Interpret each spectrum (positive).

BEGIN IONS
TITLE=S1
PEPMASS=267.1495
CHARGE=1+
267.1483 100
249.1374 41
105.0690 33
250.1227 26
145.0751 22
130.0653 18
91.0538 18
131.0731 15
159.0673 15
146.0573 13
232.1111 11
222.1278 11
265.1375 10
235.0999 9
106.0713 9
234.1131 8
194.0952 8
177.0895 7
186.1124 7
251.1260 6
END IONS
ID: Composition C17H19N2O+; not identified further. Estimated probability 0.99. Elutes at 2.8 min.
Annotated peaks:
  m/z 267.1483 C17H19N2O+ (precursor)
  m/z 250.1227 C17H16NO+ loss of NH3
  m/z 249.1374 C17H17N2+ loss of H2O
  m/z 235.0999 C16H13NO+•
  m/z 232.1111 C17H14N+ loss of H2O + NH3
  m/z 222.1278 C16H16N+ loss of CH3NO
  m/z 194.0952 C14H12N+ loss of C3H7NO
  m/z 159.0673 C10H9NO+•
  m/z 145.0751 C9H9N2+
  m/z 131.0731 C9H9N+•
  m/z 130.0653 C9H8N+
  m/z 105.0690 C8H9+
  m/z 91.0538 C7H7+

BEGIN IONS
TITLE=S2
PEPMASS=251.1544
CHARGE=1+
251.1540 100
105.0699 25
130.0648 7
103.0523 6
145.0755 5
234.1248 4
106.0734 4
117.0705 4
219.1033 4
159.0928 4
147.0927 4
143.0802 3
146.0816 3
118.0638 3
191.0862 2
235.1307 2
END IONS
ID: Likely formula C17H18N2 ([M+H]+, ion C17H19N2+). Estimated probability 0.95. Elutes at 2.9 min.
Structure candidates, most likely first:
  3-phenyl-N'-(2-phenylethyl)prop-2-enimidamide, NC(C=Cc1ccccc1)=NCCc1ccccc1 as [M+H]+ (0.07)
  Cc1cccc(Cn2c(C)[n+](C)c3ccccc32)c1 as [M]+ (0.06)
  Cc1cccc(C[n+]2c(C)cn3cc(C)ccc32)c1 as [M]+ (0.03)
  none of these (0.84)
Annotated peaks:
  m/z 251.1540 C17H19N2+ (precursor)
  m/z 219.1033 C16H13N+•
  m/z 191.0862 C15H11+ loss of C2H8N2
  m/z 147.0927 C9H11N2+
  m/z 145.0755 C9H9N2+
  m/z 130.0648 C9H8N+
  m/z 117.0705 C9H9+
  m/z 105.0699 C8H9+

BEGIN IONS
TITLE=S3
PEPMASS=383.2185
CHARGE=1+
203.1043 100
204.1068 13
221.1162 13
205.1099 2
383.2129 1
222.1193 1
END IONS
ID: Composition C22H32NaO4+; not identified further. Estimated probability 0.99. Elutes at 3.2 min.
Annotated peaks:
  m/z 203.1043 C11H16NaO2+

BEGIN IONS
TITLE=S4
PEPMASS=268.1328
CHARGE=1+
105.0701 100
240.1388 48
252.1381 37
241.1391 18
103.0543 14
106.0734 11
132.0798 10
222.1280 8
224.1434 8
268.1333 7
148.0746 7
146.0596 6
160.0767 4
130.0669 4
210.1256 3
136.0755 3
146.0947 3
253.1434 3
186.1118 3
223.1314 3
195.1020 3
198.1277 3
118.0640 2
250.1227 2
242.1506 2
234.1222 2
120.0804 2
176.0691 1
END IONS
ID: Likely formula C17H17NO2 ([M+H]+, ion C17H18NO2+). Estimated probability 0.88. Elutes at 3.4 min.
Annotated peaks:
  m/z 268.1333 C17H18NO2+ (precursor)
  m/z 240.1388 C16H18NO+ loss of CO
  m/z 224.1434 C16H18N+ loss of CO2
  m/z 222.1280 C16H16N+ loss of CH2O2
  m/z 148.0746 C9H10NO+
  m/z 146.0596 C9H8NO+
  m/z 132.0798 C9H10N+
  m/z 105.0701 C8H9+
  m/z 103.0543 C8H7+

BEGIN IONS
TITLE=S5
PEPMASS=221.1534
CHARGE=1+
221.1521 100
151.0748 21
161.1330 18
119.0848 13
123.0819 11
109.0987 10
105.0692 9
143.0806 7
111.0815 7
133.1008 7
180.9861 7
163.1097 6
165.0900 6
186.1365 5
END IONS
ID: Composition C14H21O2+; not identified further. Estimated probability 1.00. Elutes at 3.8 min.
Annotated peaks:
  m/z 221.1521 C14H21O2+ (precursor)
  m/z 165.0900 C10H13O2+ loss of C4H8
  m/z 161.1330 C12H17+ loss of C2H4O2
  m/z 151.0748 C9H11O2+ loss of C5H10
  m/z 133.1008 C10H13+ loss of C4H8O2
  m/z 119.0848 C9H11+
  m/z 105.0692 C8H9+

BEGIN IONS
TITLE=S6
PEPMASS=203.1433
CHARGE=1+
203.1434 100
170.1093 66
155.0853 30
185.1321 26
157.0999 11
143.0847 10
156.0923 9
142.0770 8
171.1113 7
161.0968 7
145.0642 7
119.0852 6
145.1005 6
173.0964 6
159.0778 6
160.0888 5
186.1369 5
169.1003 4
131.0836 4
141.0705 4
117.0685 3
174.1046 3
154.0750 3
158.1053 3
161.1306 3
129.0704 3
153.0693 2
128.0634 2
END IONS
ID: Composition C14H19O+; not identified further. Estimated probability 1.00. Elutes at 5.2 min.
Annotated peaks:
  m/z 203.1434 C14H19O+ (precursor)
  m/z 185.1321 C14H17+ loss of H2O
  m/z 173.0964 C12H13O+ loss of C2H6
  m/z 170.1093 C13H14+•
  m/z 169.1003 C13H13+ loss of CH6O
  m/z 161.0968 C11H13O+ loss of C3H6
  m/z 156.0923 C12H12+•
  m/z 155.0853 C12H11+ loss of C2H8O
  m/z 145.1005 C11H13+ loss of C3H6O
  m/z 145.0642 C10H9O+ loss of C4H10
  m/z 143.0847 C11H11+ loss of C3H8O
  m/z 142.0770 C11H10+•
  m/z 141.0705 C11H9+ loss of C3H10O
  m/z 119.0852 C9H11+ loss of C5H8O

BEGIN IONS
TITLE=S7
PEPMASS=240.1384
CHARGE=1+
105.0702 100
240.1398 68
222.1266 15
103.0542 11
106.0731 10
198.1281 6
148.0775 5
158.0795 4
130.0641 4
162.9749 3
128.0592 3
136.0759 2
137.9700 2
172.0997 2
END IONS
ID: Likely formula C16H17NO ([M+H]+, ion C16H18NO+). Estimated probability 0.99. Elutes at 5.2 min.
Annotated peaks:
  m/z 240.1398 C16H18NO+ (precursor)
  m/z 222.1266 C16H16N+ loss of H2O
  m/z 198.1281 C14H16N+ loss of C2H2O
  m/z 130.0641 C9H8N+
  m/z 105.0702 C8H9+
  m/z 103.0542 C8H7+

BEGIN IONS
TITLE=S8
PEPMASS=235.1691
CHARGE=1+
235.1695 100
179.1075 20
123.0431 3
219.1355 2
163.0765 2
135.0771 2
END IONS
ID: Likely formula C15H22O2 ([M+H]+, ion C15H23O2+). Class: Benzene and substituted derivatives. Estimated probability 0.99. Elutes at 5.3 min.
Annotated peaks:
  m/z 235.1695 C15H23O2+ (precursor)
  m/z 179.1075 C11H15O2+ loss of C4H8
  m/z 123.0431 C7H7O2+

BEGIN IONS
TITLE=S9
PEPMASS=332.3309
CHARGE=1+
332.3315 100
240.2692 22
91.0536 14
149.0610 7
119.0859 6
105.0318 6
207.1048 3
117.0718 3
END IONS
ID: Composition C23H42N+; not identified further. Estimated probability 1.00. Elutes at 6.2 min.
Annotated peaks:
  m/z 332.3315 C23H42N+ (precursor)
  m/z 240.2692 C16H34N+ loss of C7H8
  m/z 119.0859 C9H11+
  m/z 91.0536 C7H7+

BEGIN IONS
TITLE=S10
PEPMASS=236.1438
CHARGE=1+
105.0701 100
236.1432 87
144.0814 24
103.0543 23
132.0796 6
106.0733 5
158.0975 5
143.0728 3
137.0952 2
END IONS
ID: Likely formula C17H17N ([M+H]+, ion C17H18N+). Class: Indoles and derivatives. Estimated probability 0.78. Elutes at 6.5 min.
Annotated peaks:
  m/z 236.1432 C17H18N+ (precursor)
  m/z 144.0814 C10H10N+ loss of C7H8
  m/z 132.0796 C9H10N+
  m/z 105.0701 C8H9+
  m/z 103.0543 C8H7+

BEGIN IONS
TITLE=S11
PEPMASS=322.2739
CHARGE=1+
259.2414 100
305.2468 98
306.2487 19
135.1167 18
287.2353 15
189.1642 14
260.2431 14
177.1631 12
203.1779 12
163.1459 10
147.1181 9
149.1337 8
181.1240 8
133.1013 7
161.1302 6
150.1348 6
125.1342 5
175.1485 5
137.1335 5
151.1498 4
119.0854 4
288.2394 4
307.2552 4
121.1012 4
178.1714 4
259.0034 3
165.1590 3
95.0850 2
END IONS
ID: Likely formula C20H32O2 ([M+NH4]+, ion C20H36NO2+). Estimated probability 0.98. Elutes at 8.1 min.
Annotated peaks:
  m/z 305.2468 C20H33O2+ loss of NH3
  m/z 287.2353 C20H31O+ loss of H2O + NH3
  m/z 259.2414 C19H31+ loss of CH5NO2
  m/z 189.1642 C14H21+
  m/z 177.1631 C13H21+
  m/z 175.1485 C13H19+
  m/z 137.1335 C10H17+
  m/z 135.1167 C10H15+
  m/z 133.1013 C10H13+
  m/z 119.0854 C9H11+

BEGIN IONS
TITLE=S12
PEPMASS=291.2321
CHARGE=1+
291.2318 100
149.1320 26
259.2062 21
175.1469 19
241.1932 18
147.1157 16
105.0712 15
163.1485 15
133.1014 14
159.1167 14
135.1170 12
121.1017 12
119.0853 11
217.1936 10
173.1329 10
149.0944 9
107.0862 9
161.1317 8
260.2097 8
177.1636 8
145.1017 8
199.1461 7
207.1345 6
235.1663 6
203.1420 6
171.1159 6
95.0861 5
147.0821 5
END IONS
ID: Composition C19H31O2+; not identified further. Estimated probability 1.00. Elutes at 8.5 min.
Annotated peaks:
  m/z 291.2318 C19H31O2+ (precursor)
  m/z 259.2062 C18H27O+ loss of CH4O
  m/z 217.1936 C16H25+ loss of C3H6O2
  m/z 203.1420 C14H19O+ loss of C5H12O
  m/z 177.1636 C13H21+
  m/z 175.1469 C13H19+
  m/z 173.1329 C13H17+
  m/z 163.1485 C12H19+
  m/z 161.1317 C12H17+
  m/z 159.1167 C12H15+
  m/z 149.1320 C11H17+
  m/z 147.1157 C11H15+
  m/z 145.1017 C11H13+
  m/z 135.1170 C10H15+
  m/z 133.1014 C10H13+
  m/z 121.1017 C9H13+
  m/z 119.0853 C9H11+
  m/z 107.0862 C8H11+
  m/z 95.0861 C7H11+

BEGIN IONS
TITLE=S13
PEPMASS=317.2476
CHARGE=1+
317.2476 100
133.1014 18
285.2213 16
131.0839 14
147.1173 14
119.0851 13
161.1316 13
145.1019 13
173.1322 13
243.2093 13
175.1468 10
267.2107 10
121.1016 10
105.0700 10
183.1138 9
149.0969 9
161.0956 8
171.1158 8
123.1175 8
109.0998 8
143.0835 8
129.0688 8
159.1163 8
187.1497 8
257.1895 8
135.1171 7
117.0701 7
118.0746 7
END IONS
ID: Composition C21H33O2+; not identified further. Estimated probability 1.00. Elutes at 8.9 min.
Annotated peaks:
  m/z 317.2476 C21H33O2+ (precursor)
  m/z 285.2213 C20H29O+ loss of CH4O
  m/z 267.2107 C20H27+ loss of CH6O2
  m/z 257.1895 C18H25O+ loss of C3H8O
  m/z 243.2093 C18H27+ loss of C3H6O2
  m/z 175.1468 C13H19+
  m/z 173.1322 C13H17+
  m/z 171.1158 C13H15+
  m/z 161.1316 C12H17+
  m/z 161.0956 C11H13O+
  m/z 159.1163 C12H15+
  m/z 149.0969 C10H13O+
  m/z 147.1173 C11H15+
  m/z 145.1019 C11H13+
  m/z 135.1171 C10H15+
  m/z 133.1014 C10H13+
  m/z 129.0688 C10H9+
  m/z 123.1175 C9H15+
  m/z 121.1016 C9H13+
  m/z 119.0851 C9H11+
  m/z 117.0701 C9H9+
  m/z 105.0700 C8H9+

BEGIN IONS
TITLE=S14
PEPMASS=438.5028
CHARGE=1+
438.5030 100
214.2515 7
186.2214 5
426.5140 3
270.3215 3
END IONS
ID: Composition C30H64N+; not identified further. Class: Organonitrogen compounds. Estimated probability 0.96. Elutes at 10.8 min.
Annotated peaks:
  m/z 438.5030 C30H64N+ (precursor)
  m/z 214.2515 C14H32N+
  m/z 186.2214 C12H28N+

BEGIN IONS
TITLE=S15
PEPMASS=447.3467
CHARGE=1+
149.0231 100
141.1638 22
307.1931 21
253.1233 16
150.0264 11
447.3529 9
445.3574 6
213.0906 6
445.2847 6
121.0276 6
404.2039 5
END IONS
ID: Likely formula C28H46O4 ([M+H]+, ion C28H47O4+). Class: Benzene and substituted derivatives. Estimated probability 0.95. Elutes at 11.1 min.
Annotated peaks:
  m/z 213.0906 C14H13O2+
  m/z 149.0231 C8H5O3+
  m/z 141.1638 C10H21+
  m/z 121.0276 C7H5O2+

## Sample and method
Species: Cyanobacteria
MS platform: maXis
Data set: Cyanobacteria Plate 32 33 34
Repository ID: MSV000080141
